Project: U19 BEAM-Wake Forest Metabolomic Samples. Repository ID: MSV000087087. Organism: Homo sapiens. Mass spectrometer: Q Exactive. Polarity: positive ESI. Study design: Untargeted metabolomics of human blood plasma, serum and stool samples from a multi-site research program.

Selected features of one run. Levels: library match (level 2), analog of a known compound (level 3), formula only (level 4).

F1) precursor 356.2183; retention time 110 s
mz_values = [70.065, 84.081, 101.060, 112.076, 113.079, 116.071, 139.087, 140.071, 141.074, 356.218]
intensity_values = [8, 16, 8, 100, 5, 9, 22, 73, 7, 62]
ion = ["C4H8N+", "C5H10N+", "C5H9O2+", "C6H10NO+", "", "C5H10NO2+", "C7H11N2O+", "C7H10NO2+", "", "C17H30N3O5+ (precursor)"]
Interpretation: Ion C17H30N3O5+, likely [M+H]+ of C17H29N3O5; structure open. Estimated probability 0.96.

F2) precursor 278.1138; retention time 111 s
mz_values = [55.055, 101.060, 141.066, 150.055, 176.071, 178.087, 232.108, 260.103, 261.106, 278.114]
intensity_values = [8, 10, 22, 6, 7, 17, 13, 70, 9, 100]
ion = ["C4H7+", "C5H9O2+", "C6H9N2O2+", "C8H8NO2+", "C10H10NO2+", "C10H12NO2+", "C12H14N3O2+ loss of CH2O2", "C13H14N3O3+ loss of H2O", "", "C13H16N3O4+ (precursor)"]
Interpretation: Composition C13H16N3O4+; not identified further. Estimated probability 0.95.

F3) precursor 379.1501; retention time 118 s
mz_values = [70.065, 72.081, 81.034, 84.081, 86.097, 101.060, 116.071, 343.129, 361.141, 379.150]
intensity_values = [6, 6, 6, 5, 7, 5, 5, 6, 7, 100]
ion = ["C4H8N+", "C4H10N+", "C5H5O+", "C5H10N+", "C5H12N+", "C5H9O2+", "C5H10NO2+", "C18H19N2O5+ loss of 2 H2O", "C18H21N2O6+ loss of H2O", "C18H23N2O7+ (precursor)"]
Interpretation: Ion formula probably C18H23N2O7+. Estimated probability 0.82.

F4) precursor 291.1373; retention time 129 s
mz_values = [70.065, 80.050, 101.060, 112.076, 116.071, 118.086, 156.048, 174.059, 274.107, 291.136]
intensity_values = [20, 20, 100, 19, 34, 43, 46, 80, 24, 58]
ion = ["C4H8N+", "C5H6N+", "C5H9O2+", "C6H10NO+", "C5H10NO2+", "C5H12NO2+", "C7H10NOS+", "C7H12NO2S+", "", "C12H23N2O4S+ (precursor)"]
Interpretation: Level 4: C12H22N2O4S | [M+H]+.

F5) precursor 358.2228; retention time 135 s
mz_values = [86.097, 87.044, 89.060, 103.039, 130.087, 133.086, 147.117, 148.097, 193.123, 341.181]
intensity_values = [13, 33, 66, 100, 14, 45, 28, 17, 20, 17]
ion = ["C5H12N+", "C4H7O2+", "C4H9O2+", "C4H7O3+", "C6H12NO2+", "C6H13O3+", "C11H15+", "C6H14NO3+", "C12H17O2+", ""]
Interpretation: Level 4: C18H31NO6 | [M+H]+.

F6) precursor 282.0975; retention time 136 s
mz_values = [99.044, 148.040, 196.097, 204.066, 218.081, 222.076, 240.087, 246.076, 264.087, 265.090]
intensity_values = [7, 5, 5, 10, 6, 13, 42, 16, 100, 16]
ion = ["C5H7O2+", "C8H6NO2+", "C10H14NO3+ loss of C3H2O3", "C11H10NO3+ loss of C2H6O3", "C12H12NO3+ loss of CH2O2 + H2O", "C11H12NO4+ loss of C2H4O2", "C11H14NO5+ loss of C2H2O", "C13H12NO4+ loss of 2 H2O", "C13H14NO5+ loss of H2O", ""]
Interpretation: Ion C13H16NO6+, likely [M+H]+ of C13H15NO6; structure open. Estimated probability 0.87.

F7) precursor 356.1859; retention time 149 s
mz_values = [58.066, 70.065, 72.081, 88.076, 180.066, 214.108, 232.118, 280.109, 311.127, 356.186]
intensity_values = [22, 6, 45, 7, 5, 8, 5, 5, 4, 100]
ion = ["C3H8N+", "C4H8N+", "C4H10N+", "C4H10NO+", "C9H10NO3+", "C10H16NO4+", "", "C18H16O3+•", "C19H19O4+ loss of C2H7N", "C21H26NO4+ (precursor)"]
Interpretation: Composition C21H26NO4+; not identified further. Estimated probability 0.97.

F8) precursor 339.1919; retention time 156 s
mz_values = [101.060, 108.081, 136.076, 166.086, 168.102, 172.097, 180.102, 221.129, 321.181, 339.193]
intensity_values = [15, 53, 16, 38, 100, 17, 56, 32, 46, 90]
ion = ["C5H9O2+", "C7H10N+", "C8H10NO+", "C9H12NO2+", "C9H14NO2+", "C8H14NO3+", "C10H14NO2+", "C12H17N2O2+", "C17H25N2O4+ loss of H2O", "C17H27N2O5+ (precursor)"]
Interpretation: Ion C17H27N2O5+, likely [M+H]+ of C17H26N2O5; structure open. Estimated probability 0.77.

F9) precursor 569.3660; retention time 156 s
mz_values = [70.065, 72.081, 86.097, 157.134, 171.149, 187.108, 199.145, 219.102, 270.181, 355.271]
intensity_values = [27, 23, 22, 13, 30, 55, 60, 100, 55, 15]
ion = ["C4H8N+", "C4H10N+", "C5H12N+", "C8H17N2O+", "C9H19N2O+", "C8H15N2O3+", "C10H19N2O2+", "C13H15O3+", "C13H24N3O3+", "C18H35N4O3+"]
Interpretation: Ion C27H49N6O7+, likely [M+H]+ of C27H48N6O7; structure open. Class: Polypeptides. Estimated probability 0.96.

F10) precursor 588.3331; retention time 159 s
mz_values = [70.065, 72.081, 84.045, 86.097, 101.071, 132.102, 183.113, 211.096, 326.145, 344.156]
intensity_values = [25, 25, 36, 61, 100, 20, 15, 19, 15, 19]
ion = ["C4H8N+", "C4H10N+", "C4H6NO+", "C5H12N+", "C4H9N2O+", "C6H14NO2+", "C9H15N2O2+", "C11H15O4+", "", "C13H22N5O6+"]
Interpretation: Ion C25H46N7O9+, likely [M+H]+ of C25H45N7O9; structure open. Estimated probability 0.93.

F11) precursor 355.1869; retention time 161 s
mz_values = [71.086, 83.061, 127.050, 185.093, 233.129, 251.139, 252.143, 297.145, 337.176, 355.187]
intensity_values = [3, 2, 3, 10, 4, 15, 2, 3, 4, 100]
ion = ["C5H11+", "C4H7N2+", "C5H7N2O2+", "C8H13N2O3+", "C13H17N2O2+", "C13H19N2O3+", "", "C14H21N2O5+ loss of C3H6O", "C17H25N2O5+ loss of H2O", "C17H27N2O6+ (precursor)"]
Interpretation: Best formula C17H26N2O6 as [M+H]+; not identified further.

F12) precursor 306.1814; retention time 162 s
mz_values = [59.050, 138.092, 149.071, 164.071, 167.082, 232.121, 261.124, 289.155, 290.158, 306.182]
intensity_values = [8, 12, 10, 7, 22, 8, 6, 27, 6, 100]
ion = ["C3H7O+", "C8H12NO+", "C8H9N2O+", "C9H10NO2+", "C8H11N2O2+", "C13H16N2O2+•", "C14H17N2O3+ loss of C2H7N", "C16H21N2O3+ loss of NH3", "", "C16H24N3O3+ (precursor)"]
Interpretation: Ion formula probably C16H24N3O3+. Estimated probability 0.86.

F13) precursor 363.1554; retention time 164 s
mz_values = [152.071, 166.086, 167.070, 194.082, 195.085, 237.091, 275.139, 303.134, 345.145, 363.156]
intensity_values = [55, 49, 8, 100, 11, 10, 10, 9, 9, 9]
ion = ["C8H10NO2+", "C9H12NO2+", "C9H11O3+", "C10H12NO3+", "", "C16H13O2+", "C15H19N2O3+ loss of C3H4O3", "C16H19N2O4+ loss of C2H4O2", "C18H21N2O5+ loss of H2O", "C18H23N2O6+ (precursor)"]
Interpretation: Ion C18H23N2O6+, likely [M+H]+ of C18H22N2O6; structure open. Estimated probability 0.95.

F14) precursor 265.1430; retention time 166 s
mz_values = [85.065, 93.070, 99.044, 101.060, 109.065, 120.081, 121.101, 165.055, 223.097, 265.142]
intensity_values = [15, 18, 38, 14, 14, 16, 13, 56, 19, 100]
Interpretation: Unassigned.

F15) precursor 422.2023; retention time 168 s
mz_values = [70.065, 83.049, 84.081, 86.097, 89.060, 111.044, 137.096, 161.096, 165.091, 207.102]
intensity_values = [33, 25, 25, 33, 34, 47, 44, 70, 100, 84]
ion = ["", "C5H7O+", "", "", "C4H9O2+", "C6H7O2+", "C9H13O+", "C11H13O+", "C10H13O2+", "C12H15O3+"]
Interpretation: Composition C18H32NO10+; not identified further. Estimated probability 0.99.

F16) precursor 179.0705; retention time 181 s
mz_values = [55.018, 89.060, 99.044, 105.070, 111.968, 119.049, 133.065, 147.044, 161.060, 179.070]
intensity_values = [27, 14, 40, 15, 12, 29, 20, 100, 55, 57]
ion = ["C3H3O+", "", "", "C8H9+ loss of C2H2O3", "", "C8H7O+ loss of C2H4O2", "C9H9O+ loss of CH2O2", "C9H7O2+ loss of CH4O", "C10H9O2+ loss of H2O", "C10H11O3+ (precursor)"]
Interpretation: Formula C10H10O3, ion [M+H]+. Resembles Coniferyl aldehyde (COc1cc(C=CC=O)ccc1O) but not peak for peak; possibly an isomer.

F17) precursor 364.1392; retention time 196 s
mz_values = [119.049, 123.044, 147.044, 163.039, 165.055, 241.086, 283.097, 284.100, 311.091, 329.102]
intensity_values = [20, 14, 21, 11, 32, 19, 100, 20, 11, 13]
ion = ["C8H7O+", "C7H7O2+", "C9H7O2+", "C9H7O3+", "C9H9O3+", "C15H13O3+", "C17H15O4+ loss of CH7NO3", "", "C18H15O5+ loss of 2 H2O + NH3", "C18H17O6+ loss of H2O + NH3"]
Interpretation: Ion C18H22NO7+, likely [M+NH4]+ of C18H18O7; structure open. Estimated probability 0.98.

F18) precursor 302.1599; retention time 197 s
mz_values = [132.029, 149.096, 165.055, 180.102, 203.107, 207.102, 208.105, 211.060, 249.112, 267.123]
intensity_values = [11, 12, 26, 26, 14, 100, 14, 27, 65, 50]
ion = ["", "C10H13O+", "C9H9O3+", "C10H14NO2+", "C13H15O2+ loss of CH9NO4", "C12H15O3+ loss of C2H9NO3", "", "", "C14H17O4+ loss of 2 H2O + NH3", "C14H19O5+ loss of H2O + NH3"]
Interpretation: Composition C14H24NO6+; not identified further. Estimated probability 1.00.

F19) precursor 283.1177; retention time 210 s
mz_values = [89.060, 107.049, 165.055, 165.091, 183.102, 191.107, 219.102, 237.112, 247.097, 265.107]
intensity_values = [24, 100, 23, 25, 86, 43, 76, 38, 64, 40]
ion = ["C4H9O2+", "C7H7O+", "C9H9O3+", "C10H13O2+", "C10H15O3+", "C12H15O2+ loss of C2H4O4", "C13H15O3+ loss of CH2O2 + H2O", "C13H17O4+ loss of CH2O2", "C14H15O4+ loss of 2 H2O", "C14H17O5+ loss of H2O"]
Interpretation: Ion C14H19O6+, likely [M+H]+ of C14H18O6; structure open. Estimated probability 0.93.
Candidates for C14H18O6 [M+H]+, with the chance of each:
- CC1CCC2C(=O)C(=O)OC3OC4(C)CCC1C32OO4: 0.38
- CC1C(=O)OC2OC3(C)CCC4CC(=O)CC1C42OO3: 0.03
- something else: 0.59

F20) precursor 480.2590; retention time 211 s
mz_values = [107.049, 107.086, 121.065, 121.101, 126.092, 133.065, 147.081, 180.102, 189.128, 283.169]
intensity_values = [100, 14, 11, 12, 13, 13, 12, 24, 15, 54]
ion = ["C7H7O+", "C8H11+", "C8H9O+", "C9H13+", "", "C9H9O+", "C10H11O+", "C10H14NO2+", "C13H17O+", "C19H23O2+"]
Interpretation: Composition C25H38NO8+; not identified further. Estimated probability 0.98.

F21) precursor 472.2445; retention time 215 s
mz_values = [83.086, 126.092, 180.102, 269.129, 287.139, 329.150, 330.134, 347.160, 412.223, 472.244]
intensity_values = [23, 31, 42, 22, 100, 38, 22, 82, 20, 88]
ion = ["C6H11+", "C7H12NO+", "C10H14NO2+", "C16H17N2O2+", "C16H19N2O3+", "C18H21N2O4+", "C18H20NO5+", "C18H23N2O5+", "C23H30N3O4+ loss of C2H4O2", "C25H34N3O6+ (precursor)"]
Interpretation: Ion C25H34N3O6+, likely [M+H]+ of C25H33N3O6; structure open. Class: Tetrapyrroles and derivatives. Estimated probability 0.92.

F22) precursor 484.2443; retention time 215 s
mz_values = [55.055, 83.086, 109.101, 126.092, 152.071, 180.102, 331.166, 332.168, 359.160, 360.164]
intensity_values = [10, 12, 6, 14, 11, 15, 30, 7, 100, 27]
ion = ["C4H7+", "C6H11+", "C8H13+", "C7H12NO+", "C8H10NO2+", "C10H14NO2+", "C18H23N2O4+", "", "C19H23N2O5+", ""]
Interpretation: Composition C26H34N3O6+; not identified further. Class: Tetrapyrroles and derivatives. Estimated probability 0.98.

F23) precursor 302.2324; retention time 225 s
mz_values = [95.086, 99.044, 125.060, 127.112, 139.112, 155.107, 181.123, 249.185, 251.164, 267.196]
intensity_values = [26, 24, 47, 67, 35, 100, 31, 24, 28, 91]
ion = ["C7H11+", "C5H7O2+", "C7H9O2+", "C8H15O+", "C9H15O+", "C9H15O2+", "", "C16H25O2+ loss of 2 H2O + NH3", "", "C16H27O3+ loss of H2O + NH3"]
Interpretation: Ion C16H32NO4+, likely [M+NH4]+ of C16H28O4; structure open. Estimated probability 0.98.

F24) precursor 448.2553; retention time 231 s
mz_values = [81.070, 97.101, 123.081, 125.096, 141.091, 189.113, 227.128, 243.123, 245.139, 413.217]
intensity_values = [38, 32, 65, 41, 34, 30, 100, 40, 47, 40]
ion = ["C6H9+", "C7H13+", "C8H11O+", "C8H13O+", "C8H13O2+", "C9H17O4+", "C12H19O4+", "C12H19O5+", "C12H21O5+", "C21H33O8+ loss of H2O + NH3"]
Interpretation: Composition C21H38NO9+; not identified further. Estimated probability 0.96.

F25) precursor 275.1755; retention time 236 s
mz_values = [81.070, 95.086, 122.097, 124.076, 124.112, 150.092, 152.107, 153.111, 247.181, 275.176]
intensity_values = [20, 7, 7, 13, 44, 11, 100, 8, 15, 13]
ion = ["C6H9+", "C7H11+", "C8H12N+", "C7H10NO+", "C8H14N+", "C9H12NO+", "C9H14NO+", "", "C15H23N2O+ loss of CO", "C16H23N2O2+ (precursor)"]
Interpretation: Composition C16H23N2O2+; not identified further. Estimated probability 0.93.

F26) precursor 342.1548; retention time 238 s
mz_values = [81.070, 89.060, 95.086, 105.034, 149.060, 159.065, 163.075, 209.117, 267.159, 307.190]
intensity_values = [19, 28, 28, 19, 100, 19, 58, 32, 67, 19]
ion = ["C6H9+", "C4H9O2+", "C7H11+", "C7H5O+", "C9H9O2+", "C7H11O4+", "C10H11O2+", "C12H17O3+", "C15H23O4+ loss of CHNO3", ""]
Interpretation: Ion C16H24NO7+, likely [M+NH4]+ of C16H20O7; structure open. Estimated probability 0.98.

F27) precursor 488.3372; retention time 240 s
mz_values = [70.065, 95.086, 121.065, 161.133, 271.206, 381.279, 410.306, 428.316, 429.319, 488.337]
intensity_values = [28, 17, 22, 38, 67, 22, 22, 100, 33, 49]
ion = ["C4H8N+", "C7H11+", "C8H9O+", "C12H17+", "C19H27O+", "C26H37O2+", "C27H40NO2+ loss of C2H6O3", "C27H42NO3+ loss of C2H4O2", "", "C29H46NO5+ (precursor)"]
Interpretation: Composition C29H46NO5+; not identified further. Class: Steroids and steroid derivatives. Estimated probability 1.00.

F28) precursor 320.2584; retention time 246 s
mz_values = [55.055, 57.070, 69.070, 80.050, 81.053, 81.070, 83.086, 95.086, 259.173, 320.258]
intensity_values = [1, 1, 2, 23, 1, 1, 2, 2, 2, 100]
ion = ["C4H7+", "C4H9+", "C5H9+", "C5H6N+", "", "C6H9+", "C6H11+", "C7H11+", "", "C20H34NO2+ (precursor)"]
Interpretation: Composition C20H34NO2+; not identified further. Estimated probability 1.00.
Candidates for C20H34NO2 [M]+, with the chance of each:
- 15-pyridin-1-ium-1-ylpentadecanoic acid, O=C(O)CCCCCCCCCCCCCC[n+]1ccccc1: 0.26
- something else: 0.74

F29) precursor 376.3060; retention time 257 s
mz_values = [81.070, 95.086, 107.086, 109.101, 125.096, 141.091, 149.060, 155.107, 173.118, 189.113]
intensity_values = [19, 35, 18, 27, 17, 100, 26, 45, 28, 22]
ion = ["C6H9+", "C7H11+", "C8H11+", "C8H13+", "C8H13O+", "C8H13O2+", "C9H9O2+", "C9H15O2+", "C9H17O3+", "C9H17O4+"]
Interpretation: Ion C20H42NO5+, likely [M+NH4]+ of C20H38O5; structure open. Class: Fatty Acyls. Estimated probability 0.93.

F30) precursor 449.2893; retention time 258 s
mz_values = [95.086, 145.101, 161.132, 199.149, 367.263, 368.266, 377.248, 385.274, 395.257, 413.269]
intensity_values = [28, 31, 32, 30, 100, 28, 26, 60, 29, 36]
ion = ["C7H11+", "C11H13+", "C12H17+", "C15H19+", "C25H35O2+ loss of CH6O4", "", "C26H33O2+ loss of H8O4", "C25H37O3+ loss of CH2O2 + H2O", "C26H35O3+ loss of 3 H2O", "C26H37O4+ loss of 2 H2O"]
Interpretation: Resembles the [M+H]+ spectrum of 12-Ketolithocholic acid (CC(CCC(=O)O)C1CCC2C3CCC4CC(O)CCC4(C)C3CC(=O)C12C, m/z 391.2843); the precursor differs by +C2H2O2. Formula C26H40O6, [M+H]+. The link is tentative.

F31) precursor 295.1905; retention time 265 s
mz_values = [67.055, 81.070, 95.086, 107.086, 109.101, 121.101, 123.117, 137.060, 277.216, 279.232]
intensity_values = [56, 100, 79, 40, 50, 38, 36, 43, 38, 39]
ion = ["C5H7+", "C6H9+", "C7H11+", "C8H11+", "C8H13+", "C9H13+", "C9H15+", "C8H9O2+", "", ""]
Interpretation: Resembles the [M+H-H2O]+ spectrum of FA 18:3;O2 (m/z 293.2111); the precursor differs by +O -CH2. Ion formula C17H27O4+. The scaffold is a hypothesis.

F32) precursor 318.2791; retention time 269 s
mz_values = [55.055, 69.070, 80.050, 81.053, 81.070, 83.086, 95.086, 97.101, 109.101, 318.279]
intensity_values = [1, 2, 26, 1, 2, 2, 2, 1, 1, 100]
ion = ["", "C5H9+", "C5H6N+", "", "C6H9+", "C6H11+", "C7H11+", "C7H13+", "C8H13+", "C21H36NO+ (precursor)"]
Interpretation: Composition C21H36NO+; not identified further. Estimated probability 1.00.

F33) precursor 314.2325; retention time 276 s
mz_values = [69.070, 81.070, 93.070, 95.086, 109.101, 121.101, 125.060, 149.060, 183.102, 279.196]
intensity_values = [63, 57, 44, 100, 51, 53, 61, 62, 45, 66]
ion = ["C5H9+", "C6H9+", "C7H9+", "C7H11+", "C8H13+", "C9H13+", "C7H9O2+", "C9H9O2+", "C10H15O3+", "C17H27O3+ loss of H2O + NH3"]
Interpretation: Ion formula probably C17H32NO4+. Estimated probability 0.81.

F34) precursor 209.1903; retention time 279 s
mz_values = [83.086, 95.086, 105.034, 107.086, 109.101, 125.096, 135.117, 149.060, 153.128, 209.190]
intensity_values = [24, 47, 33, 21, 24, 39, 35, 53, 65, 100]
ion = ["C6H11+", "C7H11+", "", "C8H11+", "C8H13+", "C8H13O+ loss of C6H12", "C10H15+ loss of C4H10O", "", "C10H17O+ loss of C4H8", "C14H25O+ (precursor)"]
Interpretation: Composition C14H25O+; not identified further. Estimated probability 1.00.
Candidates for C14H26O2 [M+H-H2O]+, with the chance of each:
- 2,4,7,9-Tetramethyl-5-decyne-4,7-diol, CC(C)CC(C)(O)C#CC(C)(O)CC(C)C: 0.30
- something else: 0.70

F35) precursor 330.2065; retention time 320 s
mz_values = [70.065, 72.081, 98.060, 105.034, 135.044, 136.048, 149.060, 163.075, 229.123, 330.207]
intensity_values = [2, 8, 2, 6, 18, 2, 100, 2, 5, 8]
ion = ["", "C4H10N+", "", "C7H5O+", "C8H7O2+", "", "C9H9O2+", "", "C15H17O2+", "C20H28NO3+ (precursor)"]
Interpretation: Composition C20H28NO3+; not identified further. Class: Benzodioxoles. Estimated probability 1.00.

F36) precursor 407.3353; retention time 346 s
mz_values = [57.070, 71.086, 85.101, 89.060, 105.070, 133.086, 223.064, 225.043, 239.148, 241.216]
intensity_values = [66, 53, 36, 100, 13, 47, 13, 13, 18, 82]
ion = ["C4H9+", "C5H11+", "C6H13+", "", "C8H9+", "", "", "", "C10H23O6+", ""]
Interpretation: Composition C22H47O6+; not identified further. Class: Organooxygen compounds. Estimated probability 0.95.

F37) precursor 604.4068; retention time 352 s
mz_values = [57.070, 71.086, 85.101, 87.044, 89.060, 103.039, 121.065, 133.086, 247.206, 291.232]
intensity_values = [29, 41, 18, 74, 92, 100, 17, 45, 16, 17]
ion = ["C4H9+", "C5H11+", "C6H13+", "C4H7O2+", "C4H9O2+", "C4H7O3+", "C8H9O+", "C6H13O3+", "C17H27O+", "C19H31O2+"]
Interpretation: Ion C31H58NO10+, likely [M+NH4]+ of C31H54O10; structure open. Class: Phenol ethers. Estimated probability 0.95.
Candidates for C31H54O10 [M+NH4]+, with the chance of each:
- CCCCCCCCCc1ccc(OCCOCCOCCOCCOCCOCCOCCOCC(=O)O)cc1: 0.50
- CCC(C)CCC(CC)c1ccc(OCCOCCOCCOCCOCCOCCOCCOCC(=O)O)cc1: 0.07
- something else: 0.43

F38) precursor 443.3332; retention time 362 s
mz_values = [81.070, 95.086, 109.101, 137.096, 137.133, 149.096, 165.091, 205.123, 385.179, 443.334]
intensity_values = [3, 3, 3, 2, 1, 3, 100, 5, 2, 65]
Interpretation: Unassigned.
